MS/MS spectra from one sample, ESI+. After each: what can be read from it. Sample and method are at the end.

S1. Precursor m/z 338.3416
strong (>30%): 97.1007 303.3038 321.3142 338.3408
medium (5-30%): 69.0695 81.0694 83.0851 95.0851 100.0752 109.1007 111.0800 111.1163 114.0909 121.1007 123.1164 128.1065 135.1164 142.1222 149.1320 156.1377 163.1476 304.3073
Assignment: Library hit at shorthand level: FA 22:1 amide | C22H43NO | [M+H]+. It comes off at 690 s.
Assigned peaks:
69.0695 = C5H9+
81.0694 = C6H9+
83.0851 = C6H11+
95.0851 = C7H11+
97.1007 = C7H13+
100.0752 = C5H10NO+
109.1007 = C8H13+
111.0800 = C7H11O+
111.1163 = C8H15+
114.0909 = C6H12NO+
121.1007 = C9H13+
123.1164 = C9H15+
128.1065 = C7H14NO+
135.1164 = C10H15+
142.1222 = C8H16NO+
149.1320 = C11H17+
156.1377 = C9H18NO+
163.1476 = C12H19+
303.3038 = C22H39+
321.3142 = C22H41O+
338.3408 = C22H44NO+ (precursor)

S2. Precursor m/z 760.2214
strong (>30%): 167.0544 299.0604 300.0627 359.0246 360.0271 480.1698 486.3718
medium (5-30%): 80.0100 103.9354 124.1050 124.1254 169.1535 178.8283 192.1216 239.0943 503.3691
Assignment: Unassigned. It comes off at 711 s.

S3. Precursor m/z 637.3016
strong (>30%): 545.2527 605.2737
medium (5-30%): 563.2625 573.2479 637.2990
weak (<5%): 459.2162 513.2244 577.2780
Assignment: Likely formula C37H40N4O6 ([M+H]+, ion C37H41N4O6+). It comes off at 668 s.
Assigned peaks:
545.2527 = C34H33N4O3+
563.2625 = C34H35N4O4+
573.2479 = C35H33N4O4+
605.2737 = C36H37N4O5+
637.2990 = C37H41N4O6+ (precursor)
Possible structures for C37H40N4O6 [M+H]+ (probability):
C=Cc1c(C)c2cc3nc(c(CC(=O)OC)c4nc(cc5[nH]c(cc1[nH]2)c(C)c5CC)C(C)=C4C(=O)OC)C(=CCC(=O)OC)C3C: 0.26
C=Cc1c(C)c2cc3nc(c(CCC(=O)OC)c4nc(cc5[nH]c(cc1[nH]2)c(C)c5CC)C(C)=C4C(=O)OC)C(CCC(=O)O)=C3C: 0.03
something else: 0.71

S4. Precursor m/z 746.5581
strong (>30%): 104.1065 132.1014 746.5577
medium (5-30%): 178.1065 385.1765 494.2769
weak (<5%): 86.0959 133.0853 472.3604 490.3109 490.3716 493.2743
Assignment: Likely formula C44H75NO8 ([M+H]+, ion C44H76NO8+). It comes off at 683 s.
Assigned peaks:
104.1065 = C5H14NO+
132.1014 = C6H14NO2+
178.1065 = C7H16NO4+
472.3604 = C26H50NO6+
746.5577 = C44H76NO8+ (precursor)

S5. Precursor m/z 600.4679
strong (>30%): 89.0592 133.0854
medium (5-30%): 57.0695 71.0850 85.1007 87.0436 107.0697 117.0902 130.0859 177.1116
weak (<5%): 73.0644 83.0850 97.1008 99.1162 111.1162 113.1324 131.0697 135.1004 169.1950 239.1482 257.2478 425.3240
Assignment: Ion formula C30H66NO10+; adduct and structure open. Likely class: Organooxygen compounds. It comes off at 663 s.
Assigned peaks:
57.0695 = C4H9+
71.0850 = C5H11+
85.1007 = C6H13+
87.0436 = C4H7O2+
89.0592 = C4H9O2+
97.1008 = C7H13+
107.0697 = C4H11O3+
117.0902 = C6H13O2+
133.0854 = C6H13O3+
177.1116 = C8H17O4+

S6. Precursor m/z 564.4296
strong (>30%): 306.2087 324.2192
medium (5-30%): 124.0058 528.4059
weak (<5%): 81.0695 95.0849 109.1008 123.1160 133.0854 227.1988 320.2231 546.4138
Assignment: Likely formula C30H61NO6S ([M+H]+, ion C30H62NO6S+). Likely class: Fatty Acyls. It comes off at 672 s.
Assigned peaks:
124.0058 = C2H6NO3S+
306.2087 = C15H32NO3S+
324.2192 = C15H34NO4S+
528.4059 = C30H58NO4S+
Possible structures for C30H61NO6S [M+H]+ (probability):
CCCCCCCCCCCCCC(O)C(=O)NC(CS(=O)(=O)O)C(O)CCCCCCCCCCCC: 0.13
something else: 0.87

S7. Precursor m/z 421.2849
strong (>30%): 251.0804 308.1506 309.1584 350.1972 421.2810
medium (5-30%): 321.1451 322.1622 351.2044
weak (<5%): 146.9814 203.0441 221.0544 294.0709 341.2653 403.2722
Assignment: Likely formula C27H36N2O2 ([M+H]+, ion C27H37N2O2+). It comes off at 709 s.
Assigned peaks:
251.0804 = C15H11N2O2+
308.1506 = C19H20N2O2+•
309.1584 = C19H21N2O2+
350.1972 = C22H26N2O2+•
351.2044 = C22H27N2O2+
421.2810 = C27H37N2O2+ (precursor)
Possible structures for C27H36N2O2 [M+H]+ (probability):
CCCCCCCCNc1ccc(NCCCCC)c2c1C(=O)c1ccccc1C2=O (in silico): 0.14
1-(2-ethylhexylamino)-4-(pentylamino)anthracene-9,10-dione, CCCCCNc1ccc(NCC(CC)CCCC)c2c1C(=O)c1ccccc1C2=O: 0.06
CCCCC(CC)CNc1ccc(NCCC(C)C)c2c1C(=O)c1ccccc1C2=O: 0.04
something else: 0.76

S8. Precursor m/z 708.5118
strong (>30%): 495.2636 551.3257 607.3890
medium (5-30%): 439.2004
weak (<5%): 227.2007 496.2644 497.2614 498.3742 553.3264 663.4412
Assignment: No confident match or formula. It comes off at 667 s.

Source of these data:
Source given for the study: environmental samples
Mass spectrometer: LTQ Orbitrap Elite
Preparation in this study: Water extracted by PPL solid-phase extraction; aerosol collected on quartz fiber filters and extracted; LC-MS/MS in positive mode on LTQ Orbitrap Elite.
Run details: latitude and longitude as deposited: 32.63 N, 117.14 W; extract: PPL solid-phase extraction; material: seawater or river water; method: LC-MS/MS positive mode, LTQ Orbitrap Elite; setting: surf zone
Study: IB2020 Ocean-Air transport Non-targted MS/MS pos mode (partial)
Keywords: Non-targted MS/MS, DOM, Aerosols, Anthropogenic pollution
